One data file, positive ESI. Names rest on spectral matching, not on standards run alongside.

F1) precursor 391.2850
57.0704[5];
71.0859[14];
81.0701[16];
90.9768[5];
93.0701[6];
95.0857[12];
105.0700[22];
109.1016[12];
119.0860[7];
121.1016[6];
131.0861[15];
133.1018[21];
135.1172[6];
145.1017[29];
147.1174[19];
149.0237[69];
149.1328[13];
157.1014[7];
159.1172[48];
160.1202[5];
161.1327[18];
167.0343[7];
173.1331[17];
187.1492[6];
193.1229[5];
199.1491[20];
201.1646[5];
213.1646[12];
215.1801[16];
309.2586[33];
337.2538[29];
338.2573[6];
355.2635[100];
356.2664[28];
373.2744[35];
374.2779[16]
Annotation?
Composition C24H39O4+; not identified further. Likely class: Steroids and steroid derivatives. Estimated probability 1.00. RT 8.9 min.
Peaks: 57.0704 = C4H9+; 71.0859 = C5H11+; 81.0701 = C6H9+; 93.0701 = C7H9+; 95.0857 = C7H11+; 105.0700 = C8H9+; 109.1016 = C8H13+; 119.0860 = C9H11+; 121.1016 = C9H13+; 131.0861 = C10H11+; 133.1018 = C10H13+; 135.1172 = C10H15+; 145.1017 = C11H13+; 147.1174 = C11H15+; 149.0237 = C8H5O3+; 149.1328 = C11H17+; 157.1014 = C12H13+; 159.1172 = C12H15+; 161.1327 = C12H17+; 167.0343 = C8H7O4+; 173.1331 = C13H17+; 187.1492 = C14H19+; 193.1229 = C12H17O2+; 199.1491 = C15H19+; 201.1646 = C15H21+; 213.1646 = C16H21+; 215.1801 = C16H23+; 309.2586 = C23H33+; 337.2538 = C24H33O+; 355.2635 = C24H35O2+; 373.2744 = C24H37O3+

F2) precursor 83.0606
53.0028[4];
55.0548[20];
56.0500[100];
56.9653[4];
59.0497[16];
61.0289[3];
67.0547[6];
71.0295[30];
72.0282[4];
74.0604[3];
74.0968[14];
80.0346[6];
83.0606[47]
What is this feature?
Likely formula C4H6N2 ([M+H]+, ion C4H7N2+). Estimated probability 0.97. RT 8.9 min.
Chance of each structure for C4H6N2 [M+H]+: Fomepizole, Cc1cn[nH]c1 (30%); 4-methylimidazole, Cc1cnc[nH]1 (6%); none of these (64%)
Peaks: 56.0500 = C3H6N+; 83.0606 = C4H7N2+ precursor

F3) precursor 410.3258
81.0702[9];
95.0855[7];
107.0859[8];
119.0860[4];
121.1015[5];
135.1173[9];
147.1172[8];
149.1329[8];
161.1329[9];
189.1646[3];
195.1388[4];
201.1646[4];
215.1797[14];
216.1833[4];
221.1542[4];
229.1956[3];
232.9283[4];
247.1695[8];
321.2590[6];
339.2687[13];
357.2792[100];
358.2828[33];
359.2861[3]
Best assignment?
Neutral formula C24H40O4 ([M+NH4]+); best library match Deoxycholic acid, SMILES CC(CCC(=O)O)C1CCC2C3CCC4CC(O)CCC4(C)C3CC(O)C12C. The isomer ChenoDeoxyCholic acid (CC(CCC(=O)O)C1CCC2C3C(O)CC4CC(O)CCC4(C)C3CCC12C) fits about as well. (Lipids and lipid-like molecules > Steroids and steroid derivatives). RT 9.0 min.
Peaks: 81.0702 = C6H9+; 95.0855 = C7H11+; 107.0859 = C8H11+; 119.0860 = C9H11+; 121.1015 = C9H13+; 135.1173 = C10H15+; 147.1172 = C11H15+; 149.1329 = C11H17+; 161.1329 = C12H17+; 189.1646 = C14H21+; 195.1388 = C12H19O2+; 201.1646 = C15H21+; 215.1797 = C16H23+; 221.1542 = C14H21O2+; 321.2590 = C24H33+; 339.2687 = C24H35O+; 357.2792 = C24H37O2+

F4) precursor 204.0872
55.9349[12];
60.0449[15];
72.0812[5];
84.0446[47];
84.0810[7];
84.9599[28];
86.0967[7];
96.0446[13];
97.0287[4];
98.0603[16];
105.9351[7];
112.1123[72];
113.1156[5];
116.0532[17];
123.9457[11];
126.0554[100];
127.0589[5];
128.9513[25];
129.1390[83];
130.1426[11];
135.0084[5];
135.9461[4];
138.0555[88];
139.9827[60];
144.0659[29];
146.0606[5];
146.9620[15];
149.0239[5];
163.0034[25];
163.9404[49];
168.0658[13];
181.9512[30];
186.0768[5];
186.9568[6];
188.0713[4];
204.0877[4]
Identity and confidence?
Composition C8H14NO5+; not identified further. Estimated probability 0.99. RT 9.0 min.
Chance of each structure: N-acetylglucosamine, CC(=O)NC1C(O)OC(CO)C(O)C1O as [M+H-H2O]+ (26%); N-Acetyl-D-Mannosamine, CC(=O)NC(C=O)C(O)C(O)C(O)CO as [M+H-H2O]+ (6%); CC1=NC2C(O1)OC(CO)C(O)C2O as [M+H]+ (6%); none of these (62%)
Peaks: 60.0449 = C2H6NO+; 72.0812 = C4H10N+; 84.0446 = C4H6NO+; 84.0810 = C5H10N+; 86.0967 = C5H12N+; 96.0446 = C5H6NO+; 97.0287 = C5H5O2+; 98.0603 = C5H8NO+; 126.0554 = C6H8NO2+; 138.0555 = C7H8NO2+; 144.0659 = C6H10NO3+; 168.0658 = C8H10NO3+; 186.0768 = C8H12NO4+; 204.0877 = C8H14NO5+ precursor

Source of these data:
Species: Mus musculus
MS platform: Q Exactive
Material: feces
Project: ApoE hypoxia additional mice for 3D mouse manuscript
